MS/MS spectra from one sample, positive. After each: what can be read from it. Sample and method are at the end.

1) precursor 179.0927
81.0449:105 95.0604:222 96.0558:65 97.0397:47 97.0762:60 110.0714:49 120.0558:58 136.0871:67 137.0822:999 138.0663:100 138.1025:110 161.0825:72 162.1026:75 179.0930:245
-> Main product ions: 138.0663 C6H8N3O+, 137.0822 C6H9N4+, 95.0604 C5H7N2+, 81.0449 C4H5N2+. Composition C8H11N4O+; not identified further. RT = 753 s

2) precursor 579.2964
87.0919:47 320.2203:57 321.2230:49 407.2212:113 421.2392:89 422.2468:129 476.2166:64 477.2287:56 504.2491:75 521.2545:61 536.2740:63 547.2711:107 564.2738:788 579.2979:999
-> Likely formula C35H38N4O4 ([M+H]+, ion C35H39N4O4+). RT = 755 s.
Structure candidates for C35H38N4O4 [M+H]+, most likely first: CCC1=C(C)C2=NC1=CC1=C(C)C3=C(O)CC(=C4NC(=C(C)C5=NC(=C2)C(C(C)=O)=C5C)C(C)C4CCC(=O)OC)C3=N1 12% | CCC(O)=C1C2=NC(=C1C)C=C1NC(=C3CC(=O)C4=C(C)C(=CC5=NC(=C2)C(C)=C5CC)N=C34)C(CCC(=O)OC)C1C 6% | not listed 82%

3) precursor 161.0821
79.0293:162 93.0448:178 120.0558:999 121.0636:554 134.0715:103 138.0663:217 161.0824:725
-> Composition C8H9N4+; not identified further. RT = 757 s

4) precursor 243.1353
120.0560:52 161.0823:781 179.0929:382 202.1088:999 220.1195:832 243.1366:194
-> Composition C12H15N6+; not identified further. Another ion of the same compound would help confirm this. RT = 752 s

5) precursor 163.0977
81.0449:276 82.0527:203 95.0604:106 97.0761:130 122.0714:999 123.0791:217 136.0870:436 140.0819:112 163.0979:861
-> Fragments: 136.0870 C7H10N3+, 122.0714 C6H8N3+, 97.0761 C5H9N2+, 95.0604 C5H7N2+, 81.0449 C4H5N2+. Composition C8H11N4+; not identified further. RT = 751 s

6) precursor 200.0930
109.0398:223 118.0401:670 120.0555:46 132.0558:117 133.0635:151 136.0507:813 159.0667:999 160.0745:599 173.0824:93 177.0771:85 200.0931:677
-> Fragment formulas: 173.0824 C9H9N4+, 159.0667 C8H7N4+, 132.0558 C7H6N3+, 118.0401 C6H4N3+. Composition C10H10N5+; not identified further. RT = 754 s

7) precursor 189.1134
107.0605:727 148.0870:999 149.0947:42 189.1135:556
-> Composition C10H13N4+; not identified further. RT = 756 s

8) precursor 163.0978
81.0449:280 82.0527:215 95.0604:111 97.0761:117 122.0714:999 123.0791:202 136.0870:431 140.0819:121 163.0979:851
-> Main product ions: 136.0870 C7H10N3+, 122.0714 C6H8N3+, 97.0761 C5H9N2+, 95.0604 C5H7N2+, 81.0449 C4H5N2+. Composition C8H11N4+; not identified further. RT = 756 s

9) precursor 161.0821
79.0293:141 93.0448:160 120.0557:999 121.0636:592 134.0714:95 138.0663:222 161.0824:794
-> Fragments: 134.0714 C7H8N3+, 120.0557 C6H6N3+, 93.0448 C5H5N2+, 79.0293 C4H3N2+. Composition C8H9N4+; not identified further. RT = 751 s

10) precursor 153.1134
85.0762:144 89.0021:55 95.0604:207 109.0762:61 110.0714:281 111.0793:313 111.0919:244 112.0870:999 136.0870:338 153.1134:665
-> Composition C7H13N4+; not identified further. RT = 754 s

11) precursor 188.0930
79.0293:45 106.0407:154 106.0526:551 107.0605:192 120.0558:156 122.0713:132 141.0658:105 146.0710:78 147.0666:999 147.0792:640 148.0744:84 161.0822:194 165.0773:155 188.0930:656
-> Peaks explained: 161.0822 C8H9N4+, 147.0666 C7H7N4+, 107.0605 C6H7N2+. Composition C9H10N5+; not identified further. RT = 753 s

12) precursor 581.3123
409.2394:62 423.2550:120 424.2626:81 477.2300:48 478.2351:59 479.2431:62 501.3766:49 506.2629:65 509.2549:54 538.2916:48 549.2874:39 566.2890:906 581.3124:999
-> Unknown. RT = 754 s

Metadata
Source given for the study: environmental samples
Acquired on: Q Exactive
Sample: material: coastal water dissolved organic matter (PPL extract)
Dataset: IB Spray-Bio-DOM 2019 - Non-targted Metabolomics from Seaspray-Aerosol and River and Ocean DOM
